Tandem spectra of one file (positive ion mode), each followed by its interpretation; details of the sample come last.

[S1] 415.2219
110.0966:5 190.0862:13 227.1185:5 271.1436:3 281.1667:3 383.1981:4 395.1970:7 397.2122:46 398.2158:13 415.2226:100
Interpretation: 7-Hydroxymitragynine, CCC1CN2CCC3(O)C(=Nc4cccc(OC)c43)C2CC1C(=COC)C(=O)OC or a close isomer (C23H30N2O5, [M+H]+). Retention 961 s.
Candidates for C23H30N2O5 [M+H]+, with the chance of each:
- 7-Hydroxymitragynine, CCC1CN2CCC3(O)C(=Nc4cccc(OC)c43)C2CC1C(=COC)C(=O)OC (0.16)
- CCC1CN2CCC3C(=Nc4cccc(OC)c43)C2(O)CC1C(=COC)C(=O)OC (0.10)
- C=CC1CN2CCC3(Nc4cccc(OC)c4C3O)C2CC1C(=COC)C(=O)OC (in silico) (0.03)
- something else (0.71)
Peak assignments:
- 415.2226 = C23H31N2O5+ precursor
- 397.2122 = C23H29N2O4+ (loss of H2O)
- 383.1981 = C22H27N2O4+ (loss of CH4O)
- 281.1667 = C18H21N2O+ (loss of C5H10O4)
- 271.1436 = C16H19N2O2+ (loss of C7H12O3)
- 227.1185 = C14H15N2O+ (loss of C9H16O4)
- 190.0862 = C11H12NO2+
- 110.0966 = C7H12N+

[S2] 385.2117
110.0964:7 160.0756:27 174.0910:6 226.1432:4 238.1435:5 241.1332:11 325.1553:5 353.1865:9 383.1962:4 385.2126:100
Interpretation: Level 3: C22H28N2O4 | [M+H]+ | Isorhynchophylline or isomer | CCC1CN2CCC3(C(=O)Nc4ccccc43)C2CC1C(=COC)C(=O)OC. Retention 961 s.
Peak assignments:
- 385.2126 = C22H29N2O4+ precursor
- 353.1865 = C21H25N2O3+ (loss of CH4O)
- 241.1332 = C15H17N2O+ (loss of C7H12O3)
- 226.1432 = C12H20NO3+ (loss of C10H9NO)
- 160.0756 = C10H10NO+
- 110.0964 = C7H12N+

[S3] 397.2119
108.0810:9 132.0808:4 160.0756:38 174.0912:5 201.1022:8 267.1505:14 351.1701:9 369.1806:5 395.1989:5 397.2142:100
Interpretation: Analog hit: Isocorynoxeine | C=CC1CN2CCC3(C(=O)Nc4ccccc43)C2CC1C(=COC)C(=O)OC | [M+H]+ | delta +14.0157 | +CH2. (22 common, 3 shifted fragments) So [M+H]+ of C23H28N2O4. The link is tentative. Retention 948 s.
Peak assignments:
- 397.2142 = C23H29N2O4+ precursor
- 351.1701 = C21H23N2O3+ (loss of C2H6O)
- 267.1505 = C17H19N2O+ (loss of C6H10O3)
- 201.1022 = C12H13N2O+ (loss of C11H16O3)
- 174.0912 = C11H12NO+
- 160.0756 = C10H10NO+
- 132.0808 = C9H10N+
- 108.0810 = C7H10N+

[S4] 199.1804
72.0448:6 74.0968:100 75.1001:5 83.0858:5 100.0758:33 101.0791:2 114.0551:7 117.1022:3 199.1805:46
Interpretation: Likely formula C11H22N2O ([M+H]+, ion C11H23N2O+). Retention 954 s.
Candidates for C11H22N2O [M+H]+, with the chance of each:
- 3-cyclohexyl-1,1-diethylurea, CCN(CC)C(=O)NC1CCCCC1 (0.20)
- something else (0.80)
Peak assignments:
- 199.1805 = C11H23N2O+ precursor
- 100.0758 = C5H10NO+ (loss of C6H13N)
- 83.0858 = C6H11+ (loss of C5H12N2O)
- 74.0968 = C4H12N+ (loss of C7H11NO)
- 72.0448 = C3H6NO+ (loss of C8H17N)

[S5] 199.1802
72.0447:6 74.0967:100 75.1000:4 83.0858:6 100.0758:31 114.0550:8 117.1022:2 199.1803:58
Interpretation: Likely formula C11H22N2O ([M+H]+, ion C11H23N2O+). Likely class: Organic carbonic acids and derivatives. Retention 967 s.
Candidates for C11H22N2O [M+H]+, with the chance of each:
- 3-cyclohexyl-1,1-diethylurea, CCN(CC)C(=O)NC1CCCCC1 (0.20)
- something else (0.80)
Peak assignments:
- 199.1803 = C11H23N2O+ precursor
- 100.0758 = C5H10NO+ (loss of C6H13N)
- 83.0858 = C6H11+ (loss of C5H12N2O)
- 74.0967 = C4H12N+ (loss of C7H11NO)
- 72.0447 = C3H6NO+ (loss of C8H17N)

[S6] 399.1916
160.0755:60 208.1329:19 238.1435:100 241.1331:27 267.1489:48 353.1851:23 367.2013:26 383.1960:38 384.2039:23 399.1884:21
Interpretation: The ion is C22H27N2O5+. May be an in-source fragment. Retention 972 s.
Peak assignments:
- 399.1884 = C22H27N2O5+ precursor
- 353.1851 = C21H25N2O3+ (loss of CH2O2)
- 267.1489 = C17H19N2O+ (loss of C5H8O4)
- 241.1331 = C15H17N2O+ (loss of C7H10O4)
- 238.1435 = C13H20NO3+ (loss of C9H7NO2)
- 208.1329 = C12H18NO2+ (loss of C10H9NO3)
- 160.0755 = C10H10NO+

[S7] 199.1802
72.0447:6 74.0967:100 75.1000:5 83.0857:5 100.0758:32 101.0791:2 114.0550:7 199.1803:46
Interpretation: Likely formula C11H22N2O ([M+H]+, ion C11H23N2O+). Likely class: Organic carbonic acids and derivatives. Retention 958 s.
Candidates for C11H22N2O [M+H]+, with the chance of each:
- 3-cyclohexyl-1,1-diethylurea, CCN(CC)C(=O)NC1CCCCC1 (0.20)
- something else (0.80)
Peak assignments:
- 199.1803 = C11H23N2O+ precursor
- 100.0758 = C5H10NO+ (loss of C6H13N)
- 83.0857 = C6H11+ (loss of C5H12N2O)
- 74.0967 = C4H12N+ (loss of C7H11NO)
- 72.0447 = C3H6NO+ (loss of C8H17N)

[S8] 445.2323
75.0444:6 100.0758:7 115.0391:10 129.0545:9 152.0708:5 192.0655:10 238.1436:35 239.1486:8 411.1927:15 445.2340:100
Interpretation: Likely formula C24H32N2O6 ([M+H]+, ion C24H33N2O6+). Retention 969 s.
Peak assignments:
- 445.2340 = C24H33N2O6+ precursor
- 411.1927 = C23H27N2O5+ (loss of CH6O)
- 238.1436 = C13H20NO3+
- 192.0655 = C10H10NO3+
- 152.0708 = C8H10NO2+
- 129.0545 = C6H9O3+
- 115.0391 = C5H7O3+
- 100.0758 = C5H10NO+
- 75.0444 = C3H7O2+

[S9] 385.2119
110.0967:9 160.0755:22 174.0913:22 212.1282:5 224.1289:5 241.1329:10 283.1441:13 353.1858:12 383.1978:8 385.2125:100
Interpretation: The ion is C22H29N2O4+. Retention 948 s.
Peak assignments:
- 385.2125 = C22H29N2O4+ precursor
- 353.1858 = C21H25N2O3+ (loss of CH4O)
- 283.1441 = C17H19N2O2+ (loss of C5H10O2)
- 241.1329 = C15H17N2O+ (loss of C7H12O3)
- 224.1289 = C12H18NO3+ (loss of C10H11NO)
- 212.1282 = C11H18NO3+ (loss of C11H11NO)
- 174.0913 = C11H12NO+
- 160.0755 = C10H10NO+
- 110.0967 = C7H12N+

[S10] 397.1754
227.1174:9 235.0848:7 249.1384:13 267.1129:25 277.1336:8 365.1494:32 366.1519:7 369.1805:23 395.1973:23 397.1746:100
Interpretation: Likely formula C22H24N2O5 ([M+H]+, ion C22H25N2O5+). Retention 962 s.
Peak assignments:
- 397.1746 = C22H25N2O5+ precursor
- 369.1805 = C21H25N2O4+ (loss of CO)
- 365.1494 = C21H21N2O4+ (loss of CH4O)
- 277.1336 = C18H17N2O+ (loss of C4H8O4)
- 267.1129 = C16H15N2O2+ (loss of C6H10O3)
- 249.1384 = C17H17N2+ (loss of C5H8O5)
- 235.0848 = C12H13NO4+•
- 227.1174 = C14H15N2O+ (loss of C8H10O4)

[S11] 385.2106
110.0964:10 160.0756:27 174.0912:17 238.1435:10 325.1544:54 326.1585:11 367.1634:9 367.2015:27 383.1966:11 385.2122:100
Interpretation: The ion is C22H29N2O4+. Retention 972 s.
Peak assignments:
- 385.2122 = C22H29N2O4+ precursor
- 367.2015 = C22H27N2O3+ (loss of H2O)
- 325.1544 = C19H21N2O3+ (loss of C3H8O)
- 238.1435 = C13H20NO3+ (loss of C9H9NO)
- 174.0912 = C11H12NO+
- 160.0756 = C10H10NO+
- 110.0964 = C7H12N+

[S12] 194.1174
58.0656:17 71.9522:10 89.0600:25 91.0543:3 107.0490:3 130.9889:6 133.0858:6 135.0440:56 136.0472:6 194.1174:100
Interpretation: The ion is C11H16NO2+. Retention 949 s.
Candidates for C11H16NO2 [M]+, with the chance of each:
- (4-carboxyphenyl)methyl-trimethylazanium, C[N+](C)(C)Cc1ccc(C(=O)O)cc1 (0.15)
- something else (0.85)
Peak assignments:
- 194.1174 = C11H16NO2+ precursor
- 135.0440 = C8H7O2+ (loss of C3H9N)
- 107.0490 = C7H7O+ (loss of C4H9NO)
- 91.0543 = C7H7+ (loss of C4H9NO2)
- 58.0656 = C3H8N+ (loss of C8H8O2)

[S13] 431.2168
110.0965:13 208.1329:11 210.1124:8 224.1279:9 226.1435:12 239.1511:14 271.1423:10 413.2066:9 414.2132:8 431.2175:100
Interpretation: Likely formula C23H30N2O6 ([M+H]+, ion C23H31N2O6+). Retention 962 s.
Peak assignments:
- 431.2175 = C23H31N2O6+ precursor
- 414.2132 = C23H30N2O5+•
- 413.2066 = C23H29N2O5+ (loss of H2O)
- 271.1423 = C13H21NO5+•
- 239.1511 = C13H21NO3+•
- 226.1435 = C12H20NO3+
- 224.1279 = C12H18NO3+
- 210.1124 = C11H16NO3+
- 208.1329 = C12H18NO2+
- 110.0965 = C7H12N+

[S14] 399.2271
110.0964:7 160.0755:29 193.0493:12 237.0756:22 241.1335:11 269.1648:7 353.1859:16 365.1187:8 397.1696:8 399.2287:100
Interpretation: Likely formula C23H30N2O4 ([M+H]+, ion C23H31N2O4+). Retention 964 s.
Peak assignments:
- 399.2287 = C23H31N2O4+ precursor
- 353.1859 = C21H25N2O3+ (loss of C2H6O)
- 269.1648 = C17H21N2O+ (loss of C6H10O3)
- 241.1335 = C15H17N2O+ (loss of C8H14O3)
- 193.0493 = C10H9O4+
- 160.0755 = C10H10NO+
- 110.0964 = C7H12N+

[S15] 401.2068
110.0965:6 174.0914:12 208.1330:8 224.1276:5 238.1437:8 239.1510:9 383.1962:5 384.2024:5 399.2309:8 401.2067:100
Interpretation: Likely formula C22H28N2O5 ([M+H]+, ion C22H29N2O5+). Retention 956 s.
Peak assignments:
- 401.2067 = C22H29N2O5+ precursor
- 384.2024 = C22H28N2O4+•
- 383.1962 = C22H27N2O4+ (loss of H2O)
- 239.1510 = C13H21NO3+•
- 238.1437 = C13H20NO3+ (loss of C9H9NO2)
- 224.1276 = C12H18NO3+ (loss of C10H11NO2)
- 208.1330 = C12H18NO2+ (loss of C10H11NO3)
- 174.0914 = C11H12NO+
- 110.0965 = C7H12N+

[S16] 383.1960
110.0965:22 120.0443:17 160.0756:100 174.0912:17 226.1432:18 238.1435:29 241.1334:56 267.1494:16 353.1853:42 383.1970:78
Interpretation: The ion is C22H27N2O4+. May be an in-source fragment. Retention 958 s.
Peak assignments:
- 383.1970 = C22H27N2O4+ precursor
- 353.1853 = C21H25N2O3+ (loss of CH2O)
- 267.1494 = C17H19N2O+ (loss of C5H8O3)
- 241.1334 = C15H17N2O+ (loss of C7H10O3)
- 238.1435 = C13H20NO3+ (loss of C9H7NO)
- 226.1432 = C12H20NO3+ (loss of C10H7NO)
- 174.0912 = C11H12NO+
- 160.0756 = C10H10NO+
- 120.0443 = C7H6NO+
- 110.0965 = C7H12N+

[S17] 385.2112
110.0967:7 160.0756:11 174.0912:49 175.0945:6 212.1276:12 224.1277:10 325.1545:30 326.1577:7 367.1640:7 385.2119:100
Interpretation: The ion is C22H29N2O4+. Retention 968 s.
Peak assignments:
- 385.2119 = C22H29N2O4+ precursor
- 325.1545 = C19H21N2O3+ (loss of C3H8O)
- 224.1277 = C12H18NO3+ (loss of C10H11NO)
- 212.1276 = C11H18NO3+ (loss of C11H11NO)
- 174.0912 = C11H12NO+
- 160.0756 = C10H10NO+
- 110.0967 = C7H12N+

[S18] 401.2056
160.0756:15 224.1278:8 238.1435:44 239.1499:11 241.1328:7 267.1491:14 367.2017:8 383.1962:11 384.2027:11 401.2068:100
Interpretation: Likely formula C22H28N2O5 ([M+H]+, ion C22H29N2O5+). Retention 972 s.
Peak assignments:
- 401.2068 = C22H29N2O5+ precursor
- 384.2027 = C22H28N2O4+•
- 383.1962 = C22H27N2O4+ (loss of H2O)
- 267.1491 = C17H19N2O+ (loss of C5H10O4)
- 241.1328 = C15H17N2O+ (loss of C7H12O4)
- 238.1435 = C13H20NO3+ (loss of C9H9NO2)
- 224.1278 = C12H18NO3+ (loss of C10H11NO2)
- 160.0756 = C10H10NO+

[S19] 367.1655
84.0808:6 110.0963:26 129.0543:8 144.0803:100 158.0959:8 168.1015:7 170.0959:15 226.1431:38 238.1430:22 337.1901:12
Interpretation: Likely formula C21H22N2O4 ([M+H]+, ion C21H23N2O4+). Retention 971 s.
Peak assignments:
- 170.0959 = C12H12N+ (loss of C9H11NO4)
- 168.1015 = C9H14NO2+ (loss of C12H9NO2)
- 158.0959 = C11H12N+
- 144.0803 = C10H10N+
- 129.0543 = C6H9O3+
- 110.0963 = C7H12N+
- 84.0808 = C5H10N+

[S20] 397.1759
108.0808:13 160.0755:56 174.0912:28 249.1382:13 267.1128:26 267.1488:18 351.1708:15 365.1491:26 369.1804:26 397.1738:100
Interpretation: Likely formula C22H24N2O5 ([M+H]+, ion C22H25N2O5+). Retention 955 s.
Peak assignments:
- 397.1738 = C22H25N2O5+ precursor
- 369.1804 = C21H25N2O4+ (loss of CO)
- 365.1491 = C21H21N2O4+ (loss of CH4O)
- 351.1708 = C21H23N2O3+ (loss of CH2O2)
- 267.1488 = C17H19N2O+ (loss of C5H6O4)
- 267.1128 = C16H15N2O2+ (loss of C6H10O3)
- 249.1382 = C17H17N2+ (loss of C5H8O5)
- 174.0912 = C11H12NO+
- 160.0755 = C10H10NO+
- 108.0808 = C7H10N+

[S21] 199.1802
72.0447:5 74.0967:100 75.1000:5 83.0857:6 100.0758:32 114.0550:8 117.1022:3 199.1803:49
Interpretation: Likely formula C11H22N2O ([M+H]+, ion C11H23N2O+). Likely class: Organic carbonic acids and derivatives. Retention 963 s.
Candidates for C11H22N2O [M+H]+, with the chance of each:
- 3-cyclohexyl-1,1-diethylurea, CCN(CC)C(=O)NC1CCCCC1 (0.20)
- something else (0.80)
Peak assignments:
- 199.1803 = C11H23N2O+ precursor
- 100.0758 = C5H10NO+ (loss of C6H13N)
- 83.0857 = C6H11+ (loss of C5H12N2O)
- 74.0967 = C4H12N+ (loss of C7H11NO)
- 72.0447 = C3H6NO+ (loss of C8H17N)

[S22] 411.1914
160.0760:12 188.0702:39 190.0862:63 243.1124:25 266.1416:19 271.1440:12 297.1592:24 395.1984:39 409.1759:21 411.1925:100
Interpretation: The ion is C23H27N2O5+. Retention 947 s.
Peak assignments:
- 411.1925 = C23H27N2O5+ precursor
- 297.1592 = C18H21N2O2+ (loss of C5H6O3)
- 271.1440 = C16H19N2O2+ (loss of C7H8O3)
- 266.1416 = C17H18N2O+•
- 243.1124 = C14H15N2O2+ (loss of C9H12O3)
- 190.0862 = C11H12NO2+
- 188.0702 = C11H10NO2+
- 160.0760 = C10H10NO+

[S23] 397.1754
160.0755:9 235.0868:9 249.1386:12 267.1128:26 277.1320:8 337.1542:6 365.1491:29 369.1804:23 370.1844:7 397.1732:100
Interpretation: Likely formula C22H24N2O5 ([M+H]+, ion C22H25N2O5+). Retention 959 s.
Peak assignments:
- 397.1732 = C22H25N2O5+ precursor
- 369.1804 = C21H25N2O4+ (loss of CO)
- 365.1491 = C21H21N2O4+ (loss of CH4O)
- 337.1542 = C20H21N2O3+ (loss of C2H4O2)
- 277.1320 = C18H17N2O+ (loss of C4H8O4)
- 267.1128 = C16H15N2O2+ (loss of C6H10O3)
- 249.1386 = C17H17N2+ (loss of C5H8O5)
- 235.0868 = C15H11N2O+ (loss of C7H14O4)
- 160.0755 = C10H10NO+

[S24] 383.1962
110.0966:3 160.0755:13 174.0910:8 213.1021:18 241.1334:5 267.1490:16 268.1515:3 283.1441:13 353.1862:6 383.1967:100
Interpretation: The ion is C22H27N2O4+. Retention 949 s.
Peak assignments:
- 383.1967 = C22H27N2O4+ precursor
- 353.1862 = C21H25N2O3+ (loss of CH2O)
- 283.1441 = C17H19N2O2+ (loss of C5H8O2)
- 267.1490 = C17H19N2O+ (loss of C5H8O3)
- 241.1334 = C15H17N2O+ (loss of C7H10O3)
- 213.1021 = C13H13N2O+ (loss of C9H14O3)
- 174.0910 = C11H12NO+
- 160.0755 = C10H10NO+
- 110.0966 = C7H12N+

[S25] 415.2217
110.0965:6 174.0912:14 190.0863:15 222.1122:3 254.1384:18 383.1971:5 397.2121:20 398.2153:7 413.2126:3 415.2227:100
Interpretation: 7-Hydroxymitragynine, CCC1CN2CCC3(O)C(=Nc4cccc(OC)c43)C2CC1C(=COC)C(=O)OC or a close isomer (C23H30N2O5, [M+H]+). Retention 967 s.
Candidates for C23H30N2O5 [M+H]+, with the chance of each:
- 7-Hydroxymitragynine, CCC1CN2CCC3(O)C(=Nc4cccc(OC)c43)C2CC1C(=COC)C(=O)OC (0.16)
- CCC1CN2CCC3C(=Nc4cccc(OC)c43)C2(O)CC1C(=COC)C(=O)OC (0.10)
- C=CC1CN2CCC3(Nc4cccc(OC)c4C3O)C2CC1C(=COC)C(=O)OC (in silico) (0.03)
- something else (0.71)
Peak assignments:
- 415.2227 = C23H31N2O5+ precursor
- 397.2121 = C23H29N2O4+ (loss of H2O)
- 383.1971 = C22H27N2O4+ (loss of CH4O)
- 254.1384 = C13H20NO4+ (loss of C10H11NO)
- 222.1122 = C12H16NO3+ (loss of C11H15NO2)
- 190.0863 = C11H12NO2+
- 174.0912 = C11H12NO+
- 110.0965 = C7H12N+

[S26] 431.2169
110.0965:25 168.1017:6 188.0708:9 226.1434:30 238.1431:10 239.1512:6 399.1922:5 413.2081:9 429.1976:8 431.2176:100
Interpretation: Likely formula C23H30N2O6 ([M+H]+, ion C23H31N2O6+). Retention 967 s.
Peak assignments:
- 431.2176 = C23H31N2O6+ precursor
- 413.2081 = C23H29N2O5+ (loss of H2O)
- 399.1922 = C22H27N2O5+ (loss of CH4O)
- 239.1512 = C13H21NO3+•
- 238.1431 = C13H20NO3+ (loss of C10H11NO3)
- 226.1434 = C12H20NO3+
- 188.0708 = C11H10NO2+
- 168.1017 = C9H14NO2+
- 110.0965 = C7H12N+

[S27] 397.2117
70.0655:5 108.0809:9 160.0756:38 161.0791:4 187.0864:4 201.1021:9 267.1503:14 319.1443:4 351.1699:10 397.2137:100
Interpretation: Level 3: related to the [M+H]+ ion of Isocorynoxeine, C=CC1CN2CCC3(C(=O)Nc4ccccc43)C2CC1C(=COC)C(=O)OC, with +CH2 (+14.0157 Da). (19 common, 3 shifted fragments) That gives C23H28N2O4 ([M+H]+). The link is tentative. Retention 953 s.
Peak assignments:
- 397.2137 = C23H29N2O4+ precursor
- 351.1699 = C21H23N2O3+ (loss of C2H6O)
- 319.1443 = C20H19N2O2+ (loss of C3H10O2)
- 267.1503 = C17H19N2O+ (loss of C6H10O3)
- 201.1021 = C12H13N2O+ (loss of C11H16O3)
- 187.0864 = C11H11N2O+
- 160.0756 = C10H10NO+
- 108.0809 = C7H10N+
- 70.0655 = C4H8N+

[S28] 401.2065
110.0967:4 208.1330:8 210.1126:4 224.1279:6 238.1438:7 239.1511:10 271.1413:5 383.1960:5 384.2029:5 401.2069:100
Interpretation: Likely formula C22H28N2O5 ([M+H]+, ion C22H29N2O5+). Retention 960 s.
Peak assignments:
- 401.2069 = C22H29N2O5+ precursor
- 384.2029 = C22H28N2O4+•
- 383.1960 = C22H27N2O4+ (loss of H2O)
- 271.1413 = C13H21NO5+•
- 239.1511 = C13H21NO3+•
- 238.1438 = C13H20NO3+ (loss of C9H9NO2)
- 224.1279 = C12H18NO3+ (loss of C10H11NO2)
- 210.1126 = C11H16NO3+ (loss of C11H13NO2)
- 208.1330 = C12H18NO2+ (loss of C10H11NO3)
- 110.0967 = C7H12N+

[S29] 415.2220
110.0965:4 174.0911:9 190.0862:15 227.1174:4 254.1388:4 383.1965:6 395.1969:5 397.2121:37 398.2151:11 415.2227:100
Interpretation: 7-Hydroxymitragynine, CCC1CN2CCC3(O)C(=Nc4cccc(OC)c43)C2CC1C(=COC)C(=O)OC or a close isomer (C23H30N2O5, [M+H]+). Retention 964 s.
Candidates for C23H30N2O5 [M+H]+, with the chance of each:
- 7-Hydroxymitragynine, CCC1CN2CCC3(O)C(=Nc4cccc(OC)c43)C2CC1C(=COC)C(=O)OC (0.16)
- CCC1CN2CCC3C(=Nc4cccc(OC)c43)C2(O)CC1C(=COC)C(=O)OC (0.10)
- C=CC1CN2CCC3(Nc4cccc(OC)c4C3O)C2CC1C(=COC)C(=O)OC (in silico) (0.03)
- something else (0.71)
Peak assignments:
- 415.2227 = C23H31N2O5+ precursor
- 397.2121 = C23H29N2O4+ (loss of H2O)
- 383.1965 = C22H27N2O4+ (loss of CH4O)
- 254.1388 = C13H20NO4+ (loss of C10H11NO)
- 227.1174 = C14H15N2O+ (loss of C9H16O4)
- 190.0862 = C11H12NO2+
- 174.0911 = C11H12NO+
- 110.0965 = C7H12N+

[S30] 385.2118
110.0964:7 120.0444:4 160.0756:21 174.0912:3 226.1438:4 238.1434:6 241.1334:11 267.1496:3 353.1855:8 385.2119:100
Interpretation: [M+H]+ of C22H28N2O4. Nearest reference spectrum Isorhynchophylline, CCC1CN2CCC3(C(=O)Nc4ccccc43)C2CC1C(=COC)C(=O)OC; the fit is partial, so an isomer is as likely. Retention 958 s.
Peak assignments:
- 385.2119 = C22H29N2O4+ precursor
- 353.1855 = C21H25N2O3+ (loss of CH4O)
- 267.1496 = C17H19N2O+ (loss of C5H10O3)
- 241.1334 = C15H17N2O+ (loss of C7H12O3)
- 226.1438 = C12H20NO3+ (loss of C10H9NO)
- 160.0756 = C10H10NO+
- 110.0964 = C7H12N+

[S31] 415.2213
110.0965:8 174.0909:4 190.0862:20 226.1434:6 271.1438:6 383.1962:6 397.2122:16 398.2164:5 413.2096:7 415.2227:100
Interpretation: 7-Hydroxymitragynine, CCC1CN2CCC3(O)C(=Nc4cccc(OC)c43)C2CC1C(=COC)C(=O)OC or a close isomer (C23H30N2O5, [M+H]+). Retention 971 s.
Candidates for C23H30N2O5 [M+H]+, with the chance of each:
- 7-Hydroxymitragynine, CCC1CN2CCC3(O)C(=Nc4cccc(OC)c43)C2CC1C(=COC)C(=O)OC (0.16)
- CCC1CN2CCC3C(=Nc4cccc(OC)c43)C2(O)CC1C(=COC)C(=O)OC (0.10)
- C=CC1CN2CCC3(Nc4cccc(OC)c4C3O)C2CC1C(=COC)C(=O)OC (in silico) (0.03)
- something else (0.71)
Peak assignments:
- 415.2227 = C23H31N2O5+ precursor
- 397.2122 = C23H29N2O4+ (loss of H2O)
- 383.1962 = C22H27N2O4+ (loss of CH4O)
- 271.1438 = C16H19N2O2+ (loss of C7H12O3)
- 226.1434 = C12H20NO3+ (loss of C11H11NO2)
- 190.0862 = C11H12NO2+
- 174.0909 = C11H12NO+
- 110.0965 = C7H12N+

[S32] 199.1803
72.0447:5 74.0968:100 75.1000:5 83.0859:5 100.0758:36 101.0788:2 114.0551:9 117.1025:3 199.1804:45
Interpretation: Likely formula C11H22N2O ([M+H]+, ion C11H23N2O+). Likely class: Organic carbonic acids and derivatives. Retention 949 s.
Candidates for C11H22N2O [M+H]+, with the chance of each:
- 3-cyclohexyl-1,1-diethylurea, CCN(CC)C(=O)NC1CCCCC1 (0.20)
- something else (0.80)
Peak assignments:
- 199.1804 = C11H23N2O+ precursor
- 100.0758 = C5H10NO+ (loss of C6H13N)
- 83.0859 = C6H11+ (loss of C5H12N2O)
- 74.0968 = C4H12N+ (loss of C7H11NO)
- 72.0447 = C3H6NO+ (loss of C8H17N)

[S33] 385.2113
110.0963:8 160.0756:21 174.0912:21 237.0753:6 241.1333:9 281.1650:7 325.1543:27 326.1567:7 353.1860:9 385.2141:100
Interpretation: The ion is C22H29N2O4+. Retention 965 s.
Peak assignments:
- 385.2141 = C22H29N2O4+ precursor
- 353.1860 = C21H25N2O3+ (loss of CH4O)
- 325.1543 = C19H21N2O3+ (loss of C3H8O)
- 281.1650 = C18H21N2O+ (loss of C4H8O3)
- 241.1333 = C15H17N2O+ (loss of C7H12O3)
- 174.0912 = C11H12NO+
- 160.0756 = C10H10NO+
- 110.0963 = C7H12N+

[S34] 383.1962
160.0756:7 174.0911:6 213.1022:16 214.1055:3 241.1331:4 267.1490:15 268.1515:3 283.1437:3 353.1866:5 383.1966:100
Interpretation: The ion is C22H27N2O4+. Retention 954 s.
Peak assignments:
- 383.1966 = C22H27N2O4+ precursor
- 353.1866 = C21H25N2O3+ (loss of CH2O)
- 283.1437 = C17H19N2O2+ (loss of C5H8O2)
- 267.1490 = C17H19N2O+ (loss of C5H8O3)
- 241.1331 = C15H17N2O+ (loss of C7H10O3)
- 213.1022 = C13H13N2O+ (loss of C9H14O3)
- 174.0911 = C11H12NO+
- 160.0756 = C10H10NO+

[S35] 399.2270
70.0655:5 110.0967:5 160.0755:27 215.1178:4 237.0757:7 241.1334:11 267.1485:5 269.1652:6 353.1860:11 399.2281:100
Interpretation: Likely formula C23H30N2O4 ([M+H]+, ion C23H31N2O4+). Likely class: Indolizidines. Retention 968 s.
Peak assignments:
- 399.2281 = C23H31N2O4+ precursor
- 353.1860 = C21H25N2O3+ (loss of C2H6O)
- 269.1652 = C17H21N2O+ (loss of C6H10O3)
- 267.1485 = C17H19N2O+ (loss of C6H12O3)
- 241.1334 = C15H17N2O+ (loss of C8H14O3)
- 215.1178 = C13H15N2O+ (loss of C10H16O3)
- 160.0755 = C10H10NO+
- 110.0967 = C7H12N+
- 70.0655 = C4H8N+

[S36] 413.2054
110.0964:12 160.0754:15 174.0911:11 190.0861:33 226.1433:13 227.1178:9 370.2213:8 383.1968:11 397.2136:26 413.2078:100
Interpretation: Likely formula C23H28N2O5 ([M+H]+, ion C23H29N2O5+). Retention 972 s.
Peak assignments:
- 413.2078 = C23H29N2O5+ precursor
- 383.1968 = C22H27N2O4+ (loss of CH2O)
- 227.1178 = C14H15N2O+ (loss of C9H14O4)
- 226.1433 = C12H20NO3+ (loss of C11H9NO2)
- 190.0861 = C11H12NO2+
- 174.0911 = C11H12NO+
- 160.0754 = C10H10NO+
- 110.0964 = C7H12N+

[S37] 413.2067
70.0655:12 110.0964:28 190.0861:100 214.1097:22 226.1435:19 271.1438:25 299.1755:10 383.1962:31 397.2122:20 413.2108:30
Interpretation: Likely formula C23H28N2O5 ([M+H]+, ion C23H29N2O5+). Retention 952 s.
Peak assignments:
- 413.2108 = C23H29N2O5+ precursor
- 383.1962 = C22H27N2O4+ (loss of CH2O)
- 299.1755 = C18H23N2O2+ (loss of C5H6O3)
- 271.1438 = C16H19N2O2+ (loss of C7H10O3)
- 226.1435 = C12H20NO3+ (loss of C11H9NO2)
- 214.1097 = C13H14N2O+•
- 190.0861 = C11H12NO2+
- 110.0964 = C7H12N+
- 70.0655 = C4H8N+

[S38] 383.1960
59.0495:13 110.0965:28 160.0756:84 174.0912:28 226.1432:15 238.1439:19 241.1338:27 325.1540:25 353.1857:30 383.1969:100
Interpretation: The ion is C22H27N2O4+. May be an in-source fragment. Retention 962 s.
Peak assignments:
- 383.1969 = C22H27N2O4+ precursor
- 353.1857 = C21H25N2O3+ (loss of CH2O)
- 325.1540 = C19H21N2O3+ (loss of C3H6O)
- 241.1338 = C15H17N2O+ (loss of C7H10O3)
- 238.1439 = C13H20NO3+ (loss of C9H7NO)
- 226.1432 = C12H20NO3+ (loss of C10H7NO)
- 174.0912 = C11H12NO+
- 160.0756 = C10H10NO+
- 110.0965 = C7H12N+
- 59.0495 = C3H7O+

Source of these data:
Sample origin: Mitragyna speciosa
Mass spectrometer: Q Exactive Plus
Sample: material: leaf; method: positive mode, Q Exactive Plus; strain: red vein
Dataset: Mitragyna speciosa alkaloid fraction from MeOH crude extract
